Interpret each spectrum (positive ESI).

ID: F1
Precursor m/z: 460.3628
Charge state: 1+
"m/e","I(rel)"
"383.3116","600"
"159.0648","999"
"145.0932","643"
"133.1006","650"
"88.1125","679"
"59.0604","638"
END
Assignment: The ion is C25H50NO6+. Elutes at 7.9 min. CE 30.
Assigned peaks: m/z 133.1006 C10H13+; m/z 159.0648 C7H11O4+

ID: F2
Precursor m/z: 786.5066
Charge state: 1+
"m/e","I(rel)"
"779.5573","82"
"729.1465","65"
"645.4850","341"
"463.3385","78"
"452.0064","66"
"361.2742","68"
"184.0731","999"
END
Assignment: The ion is C43H74NNaO8P+. This ion alone may not settle the call. Elutes at 7.9 min. CE 30.
Assigned peaks: m/z 463.3385 C26H48NaO5+

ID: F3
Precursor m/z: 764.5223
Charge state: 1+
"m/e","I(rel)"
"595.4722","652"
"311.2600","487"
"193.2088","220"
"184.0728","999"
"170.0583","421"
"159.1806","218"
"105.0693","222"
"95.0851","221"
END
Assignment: The ion is C43H75NO8P+. Likely class: Glycerophospholipids. Elutes at 7.9 min. CE 30.
Assigned peaks: m/z 95.0851 C7H11+; m/z 105.0693 C8H9+; m/z 170.0583 C4H13NO4P+; m/z 184.0728 C5H15NO4P+; m/z 311.2600 C22H33N+•; m/z 595.4722 C39H63O4+ (C4H12NO4P lost)

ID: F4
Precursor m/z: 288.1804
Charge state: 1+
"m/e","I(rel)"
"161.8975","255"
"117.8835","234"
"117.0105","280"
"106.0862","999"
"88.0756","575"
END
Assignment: The ion is C14H26NO5+. Elutes at 7.9 min. CE 30.
Assigned peaks: m/z 88.0756 C4H10NO+; m/z 106.0862 C4H12NO2+ (C10H14O3 lost)

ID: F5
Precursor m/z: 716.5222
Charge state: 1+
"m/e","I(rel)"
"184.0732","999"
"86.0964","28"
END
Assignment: Ion C39H75NO8P+, likely [M+H]+ of C39H74NO8P; structure open. Likely class: Glycerophospholipids. Elutes at 7.9 min. CE 30.
Assigned peaks: m/z 184.0732 C5H15NO4P+

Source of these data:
Organism or sample type: Caenorhabditis elegans
Instrument: Thermo Orbitrap ID-X Tribrid
Material: whole worms (day 1 adults)
Time: day 1 adult
Method: positive mode lipidomics, C18
Medium: NGM plates with OP50, 51 mM NaCl
Genotype: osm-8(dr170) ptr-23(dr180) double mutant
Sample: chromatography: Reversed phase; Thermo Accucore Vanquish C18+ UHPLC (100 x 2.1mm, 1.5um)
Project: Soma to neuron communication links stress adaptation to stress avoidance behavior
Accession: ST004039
